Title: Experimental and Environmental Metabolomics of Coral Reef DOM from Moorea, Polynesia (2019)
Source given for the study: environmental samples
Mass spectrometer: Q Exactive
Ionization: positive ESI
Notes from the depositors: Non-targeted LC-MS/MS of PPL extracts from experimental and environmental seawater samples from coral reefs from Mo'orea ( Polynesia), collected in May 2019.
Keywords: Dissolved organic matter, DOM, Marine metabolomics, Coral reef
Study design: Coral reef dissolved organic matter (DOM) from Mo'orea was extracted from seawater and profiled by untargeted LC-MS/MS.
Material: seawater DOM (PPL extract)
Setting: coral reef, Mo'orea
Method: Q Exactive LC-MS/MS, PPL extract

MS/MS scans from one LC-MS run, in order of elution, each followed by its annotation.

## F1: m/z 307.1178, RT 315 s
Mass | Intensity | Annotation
173.0601 | 9 | C11H9O2+ loss of C5H10O4
187.0751 | 9 | C12H11O2+ loss of C4H8O4
191.0707 | 14 | C11H11O3+ loss of C5H8O3
205.0861 | 71 | C12H13O3+ loss of C4H6O3
215.0707 | 18 | C13H11O3+ loss of C3H8O3
233.0811 | 100 | C13H13O4+ loss of C3H6O2
247.0968 | 19 | C14H15O4+ loss of C2H4O2
275.0917 | 17 | C15H15O5+ loss of CH4O
289.1077 | 8 | C16H17O5+ loss of H2O
307.1183 | 15 | precursor
Assignment: Ion formula C16H19O6+; adduct and structure open. (p = 0.99)

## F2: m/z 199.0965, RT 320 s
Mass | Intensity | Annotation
93.0699 | 5 | C7H9+ loss of C3H6O4
97.0649 | 5 | C6H9O+ loss of C4H6O3
106.9922 | 6 | 
111.0806 | 49 | C7H11O+ loss of C3H4O3
121.1012 | 11 | C9H13+ loss of CH2O4
125.0026 | 6 | 
139.0755 | 100 | C8H11O2+ loss of C2H4O2
158.0035 | 5 | 
181.1220 | 6 | 
199.0966 | 26 | precursor
Assignment: Likely formula C10H14O4 ([M+H]+, ion C10H15O4+). (p = 0.75)

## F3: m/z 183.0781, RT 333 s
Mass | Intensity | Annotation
98.9843 | 100 | H4O4P+ loss of C6H12
113.9638 | 37 | 
123.0805 | 5 | 
127.0156 | 35 | C2H8O4P+ loss of C4H8
131.9744 | 10 | 
141.9586 | 8 | 
155.0470 | 12 | C4H12O4P+ loss of C2H4
159.9692 | 6 | 
Assignment: Best structure, with high confidence: Triethyl phosphate, CCOP(=O)(OCC)OCC (C6H15O4P, [M+H]+). Class: Organic phosphoric acids and derivatives. (p = 0.97).
Structure candidates for C6H15O4P [M+H]+, most likely first: Triethyl phosphate, CCOP(=O)(OCC)OCC (97%); not listed (3%)

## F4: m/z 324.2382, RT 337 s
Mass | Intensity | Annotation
97.0649 | 23 | C6H9O+
115.0755 | 100 | C6H11O2+
117.0910 | 17 | C6H13O2+
173.1174 | 5 | C9H17O3+ loss of C6H17NO3
175.1329 | 4 | 
Assignment: Likely formula C15H30O6 ([M+NH4]+, ion C15H34NO6+). (p = 0.99)

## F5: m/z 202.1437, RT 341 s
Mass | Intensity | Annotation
83.0857 | 11 | C6H11+ loss of C4H9NO3
97.1013 | 34 | C7H13+ loss of C3H7NO3
107.0856 | 31 | C8H11+ loss of C2H9NO3
124.1123 | 9 | C8H14N+ loss of C2H6O3
125.0962 | 49 | C8H13O+ loss of C2H7NO2
135.0805 | 26 | C9H11O+ loss of CH9NO2
142.1228 | 12 | C8H16NO+ loss of C2H4O2
152.1072 | 12 | C9H14NO+ loss of CH6O2
153.0912 | 21 | C9H13O2+ loss of CH7NO
170.1177 | 100 | C9H16NO2+ loss of CH4O
Assignment: Likely formula C10H19NO3 ([M+H]+, ion C10H20NO3+). Class: Fatty Acyls. (p = 0.99).
Structure candidates for C10H19NO3 [M+H]+, most likely first: methyl 9-amino-9-oxononanoate, COC(=O)CCCCCCCC(N)=O (42%); 10-amino-10-oxodecanoic acid, NC(=O)CCCCCCCCC(=O)O (3%); 8-amino-3,6-dimethyl-8-oxooctanoic acid, CC(CCC(C)CC(=O)O)CC(N)=O (3%); not listed (52%)

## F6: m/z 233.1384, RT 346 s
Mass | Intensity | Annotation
83.0493 | 16 | C5H7O+ loss of C6H14O4
97.0649 | 12 | C6H9O+ loss of C5H12O4
111.0441 | 89 | C6H7O2+ loss of C5H14O3
115.0754 | 72 | C6H11O2+ loss of C5H10O3
123.0805 | 40 | C8H11O+ loss of C3H10O4
129.0546 | 41 | C6H9O3+ loss of C5H12O2
143.0703 | 79 | C7H11O3+ loss of C4H10O2
151.0754 | 100 | C9H11O2+ loss of C2H10O3
161.0810 | 75 | C7H13O4+ loss of C4H8O
183.1017 | 16 | C10H15O3+ loss of CH6O2
Assignment: Likely formula C11H20O5 ([M+H]+, ion C11H21O5+). Class: Hydroxy acids and derivatives. (p = 0.99).
Structure candidates for C11H20O5 [M+H]+, most likely first: 6-O-(4-hydroxybutyl) 1-O-methyl hexanedioate, COC(=O)CCCCC(=O)OCCCCO (15%); 7-(4-hydroxybutoxy)-7-oxoheptanoic acid, O=C(O)CCCCCC(=O)OCCCCO (9%); 7-(3-hydroxybutoxy)-7-oxoheptanoic acid, CC(O)CCOC(=O)CCCCCC(=O)O (4%); not listed (72%)

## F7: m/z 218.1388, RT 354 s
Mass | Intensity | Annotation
95.0856 | 6 | C7H11+ loss of C3H9NO4
105.0699 | 9 | C8H9+ loss of C2H11NO4
123.0805 | 41 | C8H11O+ loss of C2H9NO3
133.0648 | 4 | C9H9O+ loss of CH11NO3
141.0912 | 4 | C8H13O2+ loss of C2H7NO2
151.0755 | 100 | C9H11O2+ loss of CH9NO2
169.0860 | 5 | C9H13O3+ loss of CH7NO
183.1017 | 29 | C10H15O3+ loss of H2O + NH3
187.0966 | 5 | C9H15O4+ loss of CH5N
201.1122 | 13 | C10H17O4+ loss of NH3
Assignment: Ion formula C10H20NO4+; adduct and structure open. (p = 1.00)

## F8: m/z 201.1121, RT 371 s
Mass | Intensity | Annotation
83.0493 | 22 | C5H7O+ loss of C5H10O3
101.0598 | 100 | C5H9O2+ loss of C5H8O2
111.0441 | 72 | C6H7O2+ loss of C4H10O2
128.1438 | 4 | 
129.0547 | 62 | C6H9O3+ loss of C4H8O
147.0653 | 26 | C6H11O4+ loss of C4H6
183.1019 | 6 | C10H15O3+ loss of H2O
201.1122 | 8 | precursor
Assignment: Ion formula C10H17O4+; adduct and structure open. May be an in-source fragment. (p = 1.00)

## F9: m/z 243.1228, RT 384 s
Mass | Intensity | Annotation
95.0856 | 26 | C7H11+ loss of C5H8O5
119.0858 | 11 | C9H11+ loss of C3H8O5
123.0806 | 34 | C8H11O+ loss of C4H8O4
155.1071 | 12 | C9H15O2+ loss of C3H4O3
165.0912 | 100 | C10H13O2+ loss of C2H6O3
167.1068 | 93 | C10H15O2+ loss of C2H4O3
179.1065 | 16 | C11H15O2+ loss of CH2O2 + H2O
183.1022 | 14 | C10H15O3+ loss of C2H4O2
193.0860 | 90 | C11H13O3+ loss of CH6O2
225.1114 | 18 | C12H17O4+ loss of H2O
Assignment: Likely formula C12H18O5 ([M+H]+, ion C12H19O5+). (p = 0.90)

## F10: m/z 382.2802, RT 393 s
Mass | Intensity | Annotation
97.0649 | 19 | C6H9O+
115.0755 | 100 | C6H11O2+
117.0911 | 37 | C6H13O2+
173.1172 | 6 | C9H17O3+
175.1331 | 11 | C9H19O3+
231.1593 | 8 | 
Assignment: Likely formula C18H36O7 ([M+NH4]+, ion C18H40NO7+). Class: Organooxygen compounds. (p = 0.99).
Structure candidates for C18H36O7 [M+NH4]+, most likely first: CC(O)COC(C)COC(C)COC(C)COC(C)COCC1CO1 (in silico) (7%); CC(O)COC(C)COCC(C)OCC(C)OCC1COC(C)(C)O1 (4%); CC(=O)COCC(C)OCC(C)OCC(C)OCC(C)OCC(C)O (in silico) (3%); not listed (86%)

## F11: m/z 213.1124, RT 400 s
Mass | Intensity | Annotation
83.0493 | 18 | C5H7O+ loss of C6H10O3
107.0857 | 8 | C8H11+ loss of C3H6O4
121.0648 | 9 | C8H9O+ loss of C3H8O3
135.0805 | 100 | C9H11O+ loss of C2H6O3
137.0962 | 16 | C9H13O+ loss of C2H4O3
139.0753 | 6 | C8H11O2+ loss of C3H6O2
153.0913 | 4 | C9H13O2+ loss of C2H4O2
163.0755 | 20 | C10H11O2+ loss of CH6O2
181.0859 | 21 | C10H13O3+ loss of CH4O
199.0965 | 33 | C10H15O4+ loss of CH2
Assignment: Ion formula C11H17O4+; adduct and structure open. (p = 1.00)

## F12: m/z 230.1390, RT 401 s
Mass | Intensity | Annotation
83.0494 | 13 | C5H7O+ loss of C6H13NO3
130.1228 | 15 | 
135.0806 | 100 | C9H11O+ loss of C2H9NO3
137.0962 | 14 | C9H13O+ loss of C2H7NO3
163.0756 | 20 | C10H11O2+ loss of CH9NO2
181.0861 | 40 | C10H13O3+ loss of CH7NO
195.1018 | 11 | C11H15O3+ loss of H2O + NH3
199.0966 | 80 | C10H15O4+ loss of CH5N
212.1647 | 31 | 
213.1123 | 81 | C11H17O4+ loss of NH3
Assignment: Ion formula C11H20NO4+; adduct and structure open. (p = 1.00)

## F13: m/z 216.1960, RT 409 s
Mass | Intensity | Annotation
81.0701 | 31 | C6H9+ loss of C6H17NO2
83.0857 | 44 | C6H11+ loss of C6H15NO2
95.0856 | 21 | C7H11+ loss of C5H15NO2
97.1012 | 39 | C7H13+ loss of C5H13NO2
107.0856 | 37 | C8H11+ loss of C4H15NO2
111.0805 | 19 | C7H11O+ loss of C5H15NO
121.1012 | 28 | C9H13+ loss of C3H13NO2
163.1482 | 100 | C12H19+ loss of 2 H2O + NH3
181.1588 | 52 | C12H21O+ loss of H2O + NH3
198.1853 | 24 | C12H24NO+ loss of H2O
Assignment: Ion formula C12H26NO2+; adduct and structure open. (p = 1.00)

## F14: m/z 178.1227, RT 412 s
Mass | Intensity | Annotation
88.0216 | 4 | 
91.0542 | 5 | C7H7+ loss of C4H9NO
100.0758 | 3 | 
105.0336 | 88 | C7H5O+ loss of C4H11N
119.0492 | 15 | C8H7O+ loss of C3H9N
178.1227 | 100 | precursor
Assignment: Ion formula C11H16NO+; adduct and structure open. (p = 1.00)

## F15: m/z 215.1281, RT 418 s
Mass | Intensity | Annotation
91.0543 | 12 | C7H7+ loss of C4H12O4
95.0856 | 14 | C7H11+ loss of C4H8O4
101.0234 | 8 | C4H5O3+ loss of C7H14O
109.1012 | 9 | C8H13+ loss of C3H6O4
119.0856 | 100 | C9H11+ loss of C2H8O4
137.0962 | 87 | C9H13O+ loss of C2H6O3
147.0806 | 19 | C10H11O+ loss of CH8O3
165.0911 | 48 | C10H13O2+ loss of CH6O2
197.1173 | 8 | C11H17O3+ loss of H2O
201.1122 | 33 | C10H17O4+ loss of CH2
Assignment: Ion formula C11H19O4+; adduct and structure open. (p = 1.00)

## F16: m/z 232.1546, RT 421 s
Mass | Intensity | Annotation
91.0544 | 10 | C7H7+ loss of C4H15NO4
101.0234 | 9 | C4H5O3+ loss of C7H17NO
119.0857 | 100 | C9H11+ loss of C2H11NO4
137.0962 | 98 | C9H13O+ loss of C2H9NO3
147.0806 | 20 | C10H11O+ loss of CH11NO3
165.0912 | 91 | C10H13O2+ loss of CH9NO2
183.1018 | 17 | C10H15O3+ loss of CH7NO
197.1173 | 36 | C11H17O3+ loss of H2O + NH3
201.1123 | 96 | C10H17O4+ loss of CH5N
215.1281 | 38 | C11H19O4+ loss of NH3
Assignment: Ion formula C11H22NO4+; adduct and structure open. (p = 1.00)

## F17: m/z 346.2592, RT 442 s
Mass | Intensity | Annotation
95.0857 | 26 | C7H11+
177.1640 | 43 | C13H21+ loss of C5H15NO5
195.1747 | 37 | C13H23O+ loss of C5H13NO4
210.1853 | 99 | C13H24NO+ loss of C5H12O4
212.2011 | 40 | C13H26NO+ loss of C5H10O4
228.1956 | 28 | C13H26NO2+ loss of C5H10O3
230.2117 | 100 | C13H28NO2+ loss of C5H8O3
281.2110 | 33 | C17H29O3+ loss of CH7NO2
298.2377 | 59 | C17H32NO3+ loss of CH4O2
346.2589 | 28 | precursor
Assignment: Ion formula C18H36NO5+; adduct and structure open. (p = 0.93)

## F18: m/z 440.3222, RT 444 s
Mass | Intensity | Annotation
97.0648 | 20 | C6H9O+
99.0806 | 6 | C6H11O+
101.0959 | 3 | 
115.0755 | 100 | C6H11O2+
117.0911 | 72 | C6H13O2+
173.1175 | 11 | C9H17O3+
175.1330 | 27 | C9H19O3+
231.1593 | 10 | C12H23O4+
233.1751 | 6 | C12H25O4+
Assignment: Likely formula C21H42O8 ([M+NH4]+, ion C21H46NO8+). Class: Organooxygen compounds. (p = 0.99).
Structure candidates for C21H42O8 [M+NH4]+, most likely first: CC(O)COC(C)COC(C)COC(C)COC(C)COC(C)COCC1CO1 (in silico) (13%); not listed (87%)

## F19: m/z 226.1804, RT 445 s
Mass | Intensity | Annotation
81.0701 | 30 | C6H9+ loss of C7H15NO2
83.0857 | 25 | C6H11+ loss of C7H13NO2
95.0856 | 25 | C7H11+ loss of C6H13NO2
107.0856 | 22 | C8H11+ loss of C5H13NO2
121.1012 | 21 | C9H13+ loss of C4H11NO2
162.0076 | 18 | 
163.1483 | 35 | C12H19+ loss of CH5NO2
180.1748 | 89 | C12H22N+ loss of CH2O2
208.1697 | 19 | C13H22NO+ loss of H2O
226.1803 | 100 | precursor
Assignment: Level 3: related to the [M+H-H2O]+ ion of Brassylic acid, O=C(O)CCCCCCCCCCCC(=O)O, with +HN -O (-0.9840 Da). (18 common, 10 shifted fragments) Ion formula C13H24NO2+. The scaffold is a hypothesis.

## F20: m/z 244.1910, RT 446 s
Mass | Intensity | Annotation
81.0701 | 9 | C6H9+ loss of C7H17NO3
83.0857 | 7 | C6H11+ loss of C7H15NO3
95.0856 | 7 | C7H11+ loss of C6H15NO3
107.0856 | 7 | C8H11+ loss of C5H15NO3
121.1012 | 6 | C9H13+ loss of C4H13NO3
163.1483 | 16 | C12H19+ loss of CH7NO3
180.1748 | 31 | C12H22N+ loss of CH2O2 + H2O
181.1588 | 6 | C12H21O+ loss of CH5NO2
208.1697 | 11 | C13H22NO+ loss of 2 H2O
226.1803 | 100 | C13H24NO2+ loss of H2O
Assignment: Likely formula C13H25NO3 ([M+H]+, ion C13H26NO3+). Class: Fatty Acyls. (p = 0.99).
Structure candidates for C13H25NO3 [M+H]+, most likely first: 13-amino-13-oxotridecanoic acid, NC(=O)CCCCCCCCCCCC(=O)O (in silico) (21%); not listed (79%)
